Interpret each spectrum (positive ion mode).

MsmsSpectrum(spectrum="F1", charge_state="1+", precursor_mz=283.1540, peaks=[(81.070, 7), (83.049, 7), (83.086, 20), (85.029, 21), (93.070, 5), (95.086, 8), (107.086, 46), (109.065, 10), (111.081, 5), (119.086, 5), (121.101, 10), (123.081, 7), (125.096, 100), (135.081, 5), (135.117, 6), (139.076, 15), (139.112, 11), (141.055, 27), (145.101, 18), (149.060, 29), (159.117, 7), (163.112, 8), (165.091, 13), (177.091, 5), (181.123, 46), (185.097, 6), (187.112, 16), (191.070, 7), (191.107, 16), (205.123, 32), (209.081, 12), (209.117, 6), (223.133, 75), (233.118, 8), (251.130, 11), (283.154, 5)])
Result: The ion is C15H23O5+. Observed at 7.9 min.
Annotated peaks: 283.154 C15H23O5+ (precursor); 233.118 C14H17O3+; 223.133 C13H19O3+; 209.117 C12H17O3+; 209.081 C11H13O4+; 205.123 C13H17O2+; 191.107 C12H15O2+; 187.112 C13H15O+; 185.097 C13H13O+; 181.123 C11H17O2+; 177.091 C11H13O2+; 165.091 C10H13O2+; 163.112 C11H15O+; 159.117 C12H15+; 149.060 C9H9O2+; 145.101 C11H13+; 141.055 C7H9O3+; 139.112 C9H15O+; 139.076 C8H11O2+; 135.117 C10H15+; 135.081 C9H11O+; 125.096 C8H13O+; 123.081 C8H11O+; 121.101 C9H13+; 119.086 C9H11+; 111.081 C7H11O+; 109.065 C7H9O+; 107.086 C8H11+; 95.086 C7H11+; 93.070 C7H9+; 85.029 C4H5O2+; 83.086 C6H11+; 83.049 C5H7O+; 81.070 C6H9+

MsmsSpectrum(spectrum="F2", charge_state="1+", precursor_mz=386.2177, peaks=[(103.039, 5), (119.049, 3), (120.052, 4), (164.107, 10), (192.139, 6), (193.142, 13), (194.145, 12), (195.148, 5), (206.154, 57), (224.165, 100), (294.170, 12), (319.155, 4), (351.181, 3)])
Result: C19H32NO7+; most likely C19H31NO7 as [M+H]+. No structure assigned. Observed at 7.8 min.
Annotated peaks: 294.170 C16H24NO4+; 224.165 C13H22NO2+; 206.154 C13H20NO+; 192.139 C12H18NO+; 164.107 C10H14NO+; 103.039 C4H7O3+

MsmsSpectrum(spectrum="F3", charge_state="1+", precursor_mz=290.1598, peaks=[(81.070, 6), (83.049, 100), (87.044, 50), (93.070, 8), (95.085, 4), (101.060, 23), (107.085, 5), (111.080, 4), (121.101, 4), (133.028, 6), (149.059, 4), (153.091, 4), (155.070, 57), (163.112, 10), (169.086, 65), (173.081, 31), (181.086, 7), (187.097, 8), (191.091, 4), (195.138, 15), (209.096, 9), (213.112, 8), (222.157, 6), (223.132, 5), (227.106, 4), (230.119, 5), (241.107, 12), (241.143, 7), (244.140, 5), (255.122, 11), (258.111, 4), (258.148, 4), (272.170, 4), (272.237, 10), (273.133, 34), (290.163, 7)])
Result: The ion is C13H24NO6+. Observed at 8.0 min.
Annotated peaks: 290.163 C13H24NO6+ (precursor); 273.133 C13H21O6+; 255.122 C13H19O5+; 241.107 C12H17O5+; 213.112 C11H17O4+; 195.138 C12H19O2+; 187.097 C9H15O4+; 181.086 C10H13O3+; 173.081 C8H13O4+; 169.086 C9H13O3+; 163.112 C11H15O+; 155.070 C8H11O3+; 153.091 C9H13O2+; 133.028 C8H5O2+; 107.085 C8H11+; 101.060 C5H9O2+; 93.070 C7H9+; 87.044 C4H7O2+; 83.049 C5H7O+; 81.070 C6H9+

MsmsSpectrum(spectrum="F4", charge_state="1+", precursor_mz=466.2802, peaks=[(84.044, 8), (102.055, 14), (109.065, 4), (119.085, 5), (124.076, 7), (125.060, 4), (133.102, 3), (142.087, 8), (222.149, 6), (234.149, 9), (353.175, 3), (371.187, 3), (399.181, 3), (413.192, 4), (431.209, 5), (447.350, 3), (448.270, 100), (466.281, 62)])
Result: The ion is C25H40NO7+. Observed at 7.8 min.
Annotated peaks: 466.281 C25H40NO7+ (precursor); 448.270 C25H38NO6+; 234.149 C14H20NO2+; 222.149 C13H20NO2+; 142.087 C7H12NO2+; 124.076 C7H10NO+; 119.085 C9H11+; 109.065 C7H9O+; 102.055 C4H8NO2+; 84.044 C4H6NO+

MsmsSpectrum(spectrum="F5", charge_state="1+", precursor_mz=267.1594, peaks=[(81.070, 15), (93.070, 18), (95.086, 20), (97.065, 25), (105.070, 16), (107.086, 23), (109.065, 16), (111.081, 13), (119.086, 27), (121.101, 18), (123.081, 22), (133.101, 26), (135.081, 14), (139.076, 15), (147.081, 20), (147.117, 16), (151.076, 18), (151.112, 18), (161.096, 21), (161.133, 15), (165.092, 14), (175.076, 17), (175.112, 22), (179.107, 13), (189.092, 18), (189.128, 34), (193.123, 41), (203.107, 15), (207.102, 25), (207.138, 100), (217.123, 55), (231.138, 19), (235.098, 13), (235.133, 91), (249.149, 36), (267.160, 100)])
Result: The ion is C15H23O4+. Observed at 7.8 min.
Annotated peaks: 267.160 C15H23O4+ (precursor); 249.149 C15H21O3+; 235.133 C14H19O3+; 231.138 C15H19O2+; 217.123 C14H17O2+; 207.138 C13H19O2+; 207.102 C12H15O3+; 203.107 C13H15O2+; 193.123 C12H17O2+; 189.128 C13H17O+; 189.092 C12H13O2+; 179.107 C11H15O2+; 175.112 C12H15O+; 165.092 C10H13O2+; 161.133 C12H17+; 161.096 C11H13O+; 151.112 C10H15O+; 151.076 C9H11O2+; 147.117 C11H15+; 147.081 C10H11O+; 139.076 C8H11O2+; 135.081 C9H11O+; 133.101 C10H13+; 123.081 C8H11O+; 121.101 C9H13+; 119.086 C9H11+; 111.081 C7H11O+; 109.065 C7H9O+; 107.086 C8H11+; 105.070 C8H9+; 97.065 C6H9O+; 95.086 C7H11+; 93.070 C7H9+; 81.070 C6H9+

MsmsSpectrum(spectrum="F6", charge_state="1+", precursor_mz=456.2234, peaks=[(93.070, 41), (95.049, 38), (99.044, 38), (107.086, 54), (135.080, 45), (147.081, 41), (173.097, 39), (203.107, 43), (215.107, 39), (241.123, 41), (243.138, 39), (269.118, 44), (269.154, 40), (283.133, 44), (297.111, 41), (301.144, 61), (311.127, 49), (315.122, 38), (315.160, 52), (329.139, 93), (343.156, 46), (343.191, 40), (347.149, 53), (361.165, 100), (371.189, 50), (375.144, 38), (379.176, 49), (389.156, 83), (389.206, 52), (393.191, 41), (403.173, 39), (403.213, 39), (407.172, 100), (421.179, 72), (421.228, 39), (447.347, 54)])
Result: The ion is C22H34NO9+. Observed at 7.7 min.
Annotated peaks: 407.172 C21H27O8+; 393.191 C21H29O7+; 389.206 C18H31NO8+•; 379.176 C20H27O7+; 375.144 C20H23O7+; 361.165 C20H25O6+; 347.149 C19H23O6+; 343.191 C21H27O4+; 343.156 C20H23O5+; 329.139 C19H21O5+; 315.160 C19H23O4+; 311.127 C19H19O4+; 243.138 C16H19O2+; 241.123 C16H17O2+; 215.107 C14H15O2+; 203.107 C13H15O2+; 173.097 C12H13O+; 147.081 C10H11O+; 135.080 C9H11O+; 107.086 C8H11+; 99.044 C5H7O2+; 95.049 C6H7O+; 93.070 C7H9+

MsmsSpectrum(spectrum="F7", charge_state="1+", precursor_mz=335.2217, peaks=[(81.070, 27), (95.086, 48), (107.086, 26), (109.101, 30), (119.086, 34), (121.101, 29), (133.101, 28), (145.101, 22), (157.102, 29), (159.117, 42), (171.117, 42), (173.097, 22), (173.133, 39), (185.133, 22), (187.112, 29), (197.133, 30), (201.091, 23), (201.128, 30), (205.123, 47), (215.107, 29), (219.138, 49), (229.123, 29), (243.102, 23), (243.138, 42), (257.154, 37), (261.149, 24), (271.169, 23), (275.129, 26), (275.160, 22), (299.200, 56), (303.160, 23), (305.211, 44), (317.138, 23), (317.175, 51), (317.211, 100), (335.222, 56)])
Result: The ion is C20H31O4+. Observed at 8.0 min.
Annotated peaks: 335.222 C20H31O4+ (precursor); 317.211 C20H29O3+; 305.211 C19H29O3+; 299.200 C20H27O2+; 271.169 C18H23O2+; 261.149 C16H21O3+; 257.154 C17H21O2+; 219.138 C14H19O2+; 205.123 C13H17O2+; 201.128 C14H17O+; 187.112 C13H15O+; 185.133 C14H17+; 173.133 C13H17+; 173.097 C12H13O+; 171.117 C13H15+; 159.117 C12H15+; 157.102 C12H13+; 145.101 C11H13+; 133.101 C10H13+; 121.101 C9H13+; 119.086 C9H11+; 109.101 C8H13+; 107.086 C8H11+; 95.086 C7H11+; 81.070 C6H9+

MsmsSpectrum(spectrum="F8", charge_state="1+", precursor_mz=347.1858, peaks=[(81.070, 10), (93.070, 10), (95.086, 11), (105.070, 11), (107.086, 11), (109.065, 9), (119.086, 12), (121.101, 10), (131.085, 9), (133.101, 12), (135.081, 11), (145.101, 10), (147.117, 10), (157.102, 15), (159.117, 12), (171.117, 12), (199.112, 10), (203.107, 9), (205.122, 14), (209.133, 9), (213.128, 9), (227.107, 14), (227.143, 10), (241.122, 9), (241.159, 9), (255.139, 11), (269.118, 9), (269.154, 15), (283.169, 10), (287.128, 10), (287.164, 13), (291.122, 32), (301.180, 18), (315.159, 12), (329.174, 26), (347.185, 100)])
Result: The ion is C20H27O5+. Observed at 8.0 min.
Annotated peaks: 347.185 C20H27O5+ (precursor); 329.174 C20H25O4+; 315.159 C19H23O4+; 301.180 C19H25O3+; 291.122 C16H19O5+; 287.164 C18H23O3+; 287.128 C17H19O4+; 283.169 C19H23O2+; 269.154 C18H21O2+; 269.118 C17H17O3+; 255.139 C17H19O2+; 241.159 C17H21O+; 241.122 C16H17O2+; 227.143 C16H19O+; 227.107 C15H15O2+; 213.128 C15H17O+; 209.133 C16H17+; 205.122 C13H17O2+; 203.107 C13H15O2+; 199.112 C14H15O+; 171.117 C13H15+; 159.117 C12H15+; 157.102 C12H13+; 147.117 C11H15+; 145.101 C11H13+; 135.081 C9H11O+; 133.101 C10H13+; 131.085 C10H11+; 121.101 C9H13+; 119.086 C9H11+; 109.065 C7H9O+; 107.086 C8H11+; 105.070 C8H9+; 95.086 C7H11+; 93.070 C7H9+; 81.070 C6H9+

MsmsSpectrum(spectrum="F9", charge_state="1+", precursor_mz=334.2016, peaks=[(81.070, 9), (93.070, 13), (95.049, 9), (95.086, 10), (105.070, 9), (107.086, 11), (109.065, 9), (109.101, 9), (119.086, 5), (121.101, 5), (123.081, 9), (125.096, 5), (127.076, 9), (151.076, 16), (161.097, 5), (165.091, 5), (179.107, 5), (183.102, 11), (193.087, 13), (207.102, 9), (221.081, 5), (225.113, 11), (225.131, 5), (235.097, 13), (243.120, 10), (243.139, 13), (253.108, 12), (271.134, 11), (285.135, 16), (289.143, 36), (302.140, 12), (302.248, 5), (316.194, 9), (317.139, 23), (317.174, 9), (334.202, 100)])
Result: The ion is C19H28NO4+. Observed at 7.8 min.
Annotated peaks: 334.202 C19H28NO4+ (precursor); 317.174 C19H25O4+; 289.143 C17H21O4+; 271.134 C17H19O3+; 243.139 C16H19O2+; 235.097 C13H15O4+; 225.113 C12H17O4+; 221.081 C12H13O4+; 207.102 C12H15O3+; 193.087 C11H13O3+; 183.102 C10H15O3+; 179.107 C11H15O2+; 165.091 C10H13O2+; 161.097 C11H13O+; 151.076 C9H11O2+; 127.076 C7H11O2+; 125.096 C8H13O+; 123.081 C8H11O+; 121.101 C9H13+; 119.086 C9H11+; 109.101 C8H13+; 109.065 C7H9O+; 107.086 C8H11+; 105.070 C8H9+; 95.086 C7H11+; 95.049 C6H7O+; 93.070 C7H9+; 81.070 C6H9+

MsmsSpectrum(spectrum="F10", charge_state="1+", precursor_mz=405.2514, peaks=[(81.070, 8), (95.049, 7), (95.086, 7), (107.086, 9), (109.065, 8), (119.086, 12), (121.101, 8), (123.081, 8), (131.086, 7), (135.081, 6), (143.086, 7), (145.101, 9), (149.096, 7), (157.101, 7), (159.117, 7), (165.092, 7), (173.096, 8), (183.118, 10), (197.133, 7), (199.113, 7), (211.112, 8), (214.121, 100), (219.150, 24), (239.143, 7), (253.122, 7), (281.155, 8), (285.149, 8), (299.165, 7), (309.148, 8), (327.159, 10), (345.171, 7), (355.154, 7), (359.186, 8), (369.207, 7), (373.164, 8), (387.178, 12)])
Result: The ion is C24H34N2NaO2+. Observed at 7.8 min.
Annotated peaks: 281.155 C19H21O2+; 253.122 C17H17O2+; 239.143 C17H19O+; 219.150 C13H19N2O+; 214.121 C12H17NNaO+; 211.112 C15H15O+; 199.113 C14H15O+; 197.133 C15H17+; 183.118 C14H15+; 173.096 C12H13O+; 165.092 C10H13O2+; 159.117 C12H15+; 157.101 C12H13+; 149.096 C10H13O+; 145.101 C11H13+; 143.086 C11H11+; 135.081 C9H11O+; 131.086 C10H11+; 123.081 C8H11O+; 121.101 C9H13+; 119.086 C9H11+; 109.065 C7H9O+; 107.086 C8H11+; 95.086 C7H11+; 95.049 C6H7O+; 81.070 C6H9+

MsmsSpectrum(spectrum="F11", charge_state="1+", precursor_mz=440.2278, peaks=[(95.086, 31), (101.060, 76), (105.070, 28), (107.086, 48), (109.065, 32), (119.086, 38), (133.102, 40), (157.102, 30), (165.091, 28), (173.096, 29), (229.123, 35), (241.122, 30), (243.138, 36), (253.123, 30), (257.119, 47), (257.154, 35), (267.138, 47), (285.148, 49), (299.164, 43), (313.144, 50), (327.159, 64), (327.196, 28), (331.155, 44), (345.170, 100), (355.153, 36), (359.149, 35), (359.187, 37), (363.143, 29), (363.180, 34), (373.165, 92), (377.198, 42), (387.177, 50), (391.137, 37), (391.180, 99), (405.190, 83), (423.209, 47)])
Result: C22H34NO8+; most likely C22H30O8 as [M+NH4]+. No structure assigned. Observed at 8.0 min.
Annotated peaks: 405.190 C22H29O7+; 377.198 C21H29O6+; 373.165 C21H25O6+; 363.180 C20H27O6+; 363.143 C19H23O7+; 359.187 C21H27O5+; 359.149 C20H23O6+; 355.153 C21H23O5+; 345.170 C20H25O5+; 331.155 C19H23O5+; 327.196 C21H27O3+; 327.159 C20H23O4+; 313.144 C19H21O4+; 299.164 C19H23O3+; 257.154 C17H21O2+; 243.138 C16H19O2+; 241.122 C16H17O2+; 229.123 C15H17O2+; 173.096 C12H13O+; 165.091 C10H13O2+; 157.102 C12H13+; 133.102 C10H13+; 119.086 C9H11+; 109.065 C7H9O+; 107.086 C8H11+; 105.070 C8H9+; 101.060 C5H9O2+; 95.086 C7H11+

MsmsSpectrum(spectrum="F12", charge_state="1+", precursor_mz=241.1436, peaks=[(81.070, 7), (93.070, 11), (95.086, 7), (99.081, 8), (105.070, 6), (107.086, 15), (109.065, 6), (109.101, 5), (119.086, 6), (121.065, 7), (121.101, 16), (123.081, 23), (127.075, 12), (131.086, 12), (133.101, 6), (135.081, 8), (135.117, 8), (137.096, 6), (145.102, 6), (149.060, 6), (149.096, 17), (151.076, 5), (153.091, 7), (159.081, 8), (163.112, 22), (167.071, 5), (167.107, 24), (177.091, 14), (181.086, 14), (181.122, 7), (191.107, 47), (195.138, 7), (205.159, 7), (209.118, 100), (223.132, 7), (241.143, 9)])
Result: C13H21O4+; most likely C13H20O4 as [M+H]+. No structure assigned. Observed at 7.9 min.
Annotated peaks: 241.143 C13H21O4+ (precursor); 209.118 C12H17O3+; 195.138 C12H19O2+; 191.107 C12H15O2+; 181.122 C11H17O2+; 181.086 C10H13O3+; 177.091 C11H13O2+; 167.107 C10H15O2+; 167.071 C9H11O3+; 163.112 C11H15O+; 159.081 C11H11O+; 153.091 C9H13O2+; 151.076 C9H11O2+; 149.096 C10H13O+; 145.102 C11H13+; 137.096 C9H13O+; 135.117 C10H15+; 135.081 C9H11O+; 133.101 C10H13+; 131.086 C10H11+; 127.075 C7H11O2+; 123.081 C8H11O+; 121.101 C9H13+; 121.065 C8H9O+; 119.086 C9H11+; 109.101 C8H13+; 109.065 C7H9O+; 107.086 C8H11+; 105.070 C8H9+; 99.081 C6H11O+; 95.086 C7H11+; 93.070 C7H9+; 81.070 C6H9+

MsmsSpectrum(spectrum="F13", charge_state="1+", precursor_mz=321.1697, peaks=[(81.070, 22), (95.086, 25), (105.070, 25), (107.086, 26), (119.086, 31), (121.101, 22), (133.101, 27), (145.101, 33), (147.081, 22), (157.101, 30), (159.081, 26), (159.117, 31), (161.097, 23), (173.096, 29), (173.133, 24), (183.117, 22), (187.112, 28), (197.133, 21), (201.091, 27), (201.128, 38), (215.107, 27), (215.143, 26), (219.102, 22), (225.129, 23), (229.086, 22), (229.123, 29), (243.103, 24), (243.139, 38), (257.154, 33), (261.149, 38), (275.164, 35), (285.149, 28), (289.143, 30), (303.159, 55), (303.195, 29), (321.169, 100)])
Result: C18H25O5+; most likely C18H24O5 as [M+H]+. No structure assigned. Observed at 8.0 min.
Annotated peaks: 321.169 C18H25O5+ (precursor); 303.159 C18H23O4+; 289.143 C17H21O4+; 285.149 C18H21O3+; 275.164 C17H23O3+; 261.149 C16H21O3+; 257.154 C17H21O2+; 243.139 C16H19O2+; 229.123 C15H17O2+; 225.129 C16H17O+; 219.102 C13H15O3+; 215.143 C15H19O+; 215.107 C14H15O2+; 201.128 C14H17O+; 201.091 C13H13O2+; 197.133 C15H17+; 187.112 C13H15O+; 183.117 C14H15+; 173.133 C13H17+; 173.096 C12H13O+; 161.097 C11H13O+; 159.117 C12H15+; 159.081 C11H11O+; 157.101 C12H13+; 147.081 C10H11O+; 145.101 C11H13+; 133.101 C10H13+; 121.101 C9H13+; 119.086 C9H11+; 107.086 C8H11+; 105.070 C8H9+; 95.086 C7H11+; 81.070 C6H9+

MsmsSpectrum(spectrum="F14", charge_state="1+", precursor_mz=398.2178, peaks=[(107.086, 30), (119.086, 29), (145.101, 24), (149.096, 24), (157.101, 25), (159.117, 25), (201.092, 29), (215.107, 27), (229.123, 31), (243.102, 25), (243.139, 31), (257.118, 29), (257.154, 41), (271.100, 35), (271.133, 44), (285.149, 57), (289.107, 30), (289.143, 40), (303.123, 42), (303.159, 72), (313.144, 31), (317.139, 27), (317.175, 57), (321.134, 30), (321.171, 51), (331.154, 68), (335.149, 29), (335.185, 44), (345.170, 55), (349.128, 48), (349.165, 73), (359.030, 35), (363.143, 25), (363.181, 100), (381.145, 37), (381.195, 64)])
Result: C20H32NO7+; most likely C20H28O7 as [M+NH4]+. No structure assigned. Observed at 7.7 min.
Annotated peaks: 363.181 C20H27O6+; 349.165 C19H25O6+; 345.170 C20H25O5+; 335.185 C19H27O5+; 335.149 C18H23O6+; 331.154 C19H23O5+; 321.171 C18H25O5+; 321.134 C17H21O6+; 317.175 C19H25O4+; 317.139 C18H21O5+; 313.144 C19H21O4+; 303.159 C18H23O4+; 303.123 C17H19O5+; 289.143 C17H21O4+; 285.149 C18H21O3+; 271.133 C17H19O3+; 257.154 C17H21O2+; 215.107 C14H15O2+; 201.092 C13H13O2+; 159.117 C12H15+; 157.101 C12H13+; 149.096 C10H13O+; 145.101 C11H13+; 119.086 C9H11+; 107.086 C8H11+

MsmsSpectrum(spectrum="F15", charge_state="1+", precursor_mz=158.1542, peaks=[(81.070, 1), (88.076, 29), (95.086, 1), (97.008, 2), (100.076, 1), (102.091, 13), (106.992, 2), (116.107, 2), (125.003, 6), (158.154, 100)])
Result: C9H20NO+; most likely C9H19NO as [M+H]+. No structure assigned. Observed at 8.0 min.
Ranked candidates for C9H19NO [M+H]+: Nonanamide, CCCCCCCCC(N)=O 30%; other 70%
Annotated peaks: 158.154 C9H20NO+ (precursor); 116.107 C6H14NO+; 102.091 C5H12NO+; 100.076 C5H10NO+; 88.076 C4H10NO+; 81.070 C6H9+

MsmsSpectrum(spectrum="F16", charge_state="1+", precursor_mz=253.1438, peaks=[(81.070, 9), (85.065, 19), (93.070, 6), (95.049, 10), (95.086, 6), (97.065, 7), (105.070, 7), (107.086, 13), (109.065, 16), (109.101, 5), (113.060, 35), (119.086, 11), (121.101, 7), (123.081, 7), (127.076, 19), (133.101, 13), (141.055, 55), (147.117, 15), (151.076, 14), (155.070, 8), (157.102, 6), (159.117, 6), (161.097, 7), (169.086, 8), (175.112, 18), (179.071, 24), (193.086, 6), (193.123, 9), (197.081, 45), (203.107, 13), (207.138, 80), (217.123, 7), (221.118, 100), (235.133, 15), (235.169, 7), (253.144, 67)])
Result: C14H21O4+; most likely C14H20O4 as [M+H]+. No structure assigned. Observed at 7.9 min.
Annotated peaks: 253.144 C14H21O4+ (precursor); 235.133 C14H19O3+; 221.118 C13H17O3+; 217.123 C14H17O2+; 207.138 C13H19O2+; 203.107 C13H15O2+; 197.081 C10H13O4+; 193.123 C12H17O2+; 193.086 C11H13O3+; 179.071 C10H11O3+; 175.112 C12H15O+; 169.086 C9H13O3+; 161.097 C11H13O+; 159.117 C12H15+; 157.102 C12H13+; 155.070 C8H11O3+; 151.076 C9H11O2+; 147.117 C11H15+; 141.055 C7H9O3+; 133.101 C10H13+; 127.076 C7H11O2+; 123.081 C8H11O+; 121.101 C9H13+; 119.086 C9H11+; 113.060 C6H9O2+; 109.101 C8H13+; 109.065 C7H9O+; 107.086 C8H11+; 105.070 C8H9+; 97.065 C6H9O+; 95.086 C7H11+; 95.049 C6H7O+; 93.070 C7H9+; 85.065 C5H9O+; 81.070 C6H9+

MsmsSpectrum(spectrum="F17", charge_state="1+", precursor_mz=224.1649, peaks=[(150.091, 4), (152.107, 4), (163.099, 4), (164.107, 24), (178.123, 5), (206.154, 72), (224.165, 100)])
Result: The ion is C13H22NO2+. Observed at 8.0 min.
Annotated peaks: 224.165 C13H22NO2+ (precursor); 206.154 C13H20NO+; 178.123 C11H16NO+; 164.107 C10H14NO+; 152.107 C9H14NO+; 150.091 C9H12NO+

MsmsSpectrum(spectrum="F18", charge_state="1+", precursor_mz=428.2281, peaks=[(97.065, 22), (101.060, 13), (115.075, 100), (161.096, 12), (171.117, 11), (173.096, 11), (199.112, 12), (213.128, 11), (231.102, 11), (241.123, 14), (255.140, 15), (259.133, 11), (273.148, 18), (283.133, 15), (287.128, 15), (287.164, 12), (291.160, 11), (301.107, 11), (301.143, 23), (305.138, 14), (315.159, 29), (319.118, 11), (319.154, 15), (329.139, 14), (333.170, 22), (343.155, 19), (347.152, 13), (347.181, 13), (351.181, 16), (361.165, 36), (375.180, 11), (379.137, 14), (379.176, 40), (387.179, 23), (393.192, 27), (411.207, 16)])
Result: C21H34NO8+; most likely C21H30O8 as [M+NH4]+. No structure assigned. Observed at 8.0 min.
Annotated peaks: 393.192 C21H29O7+; 379.176 C20H27O7+; 375.180 C21H27O6+; 361.165 C20H25O6+; 351.181 C19H27O6+; 343.155 C20H23O5+; 333.170 C19H25O5+; 329.139 C19H21O5+; 319.154 C18H23O5+; 315.159 C19H23O4+; 301.143 C18H21O4+; 291.160 C17H23O4+; 287.164 C18H23O3+; 283.133 C18H19O3+; 231.102 C14H15O3+; 213.128 C15H17O+; 199.112 C14H15O+; 173.096 C12H13O+; 171.117 C13H15+; 161.096 C11H13O+; 115.075 C6H11O2+; 101.060 C5H9O2+; 97.065 C6H9O+

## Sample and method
Source given for the study: Coral reef
Sample: material: seawater exudate (dissolved organic matter); setting: coral reef, Mo'orea (mesocosm incubation)
Title: IIN - Coral Reef Metabolites Moorea
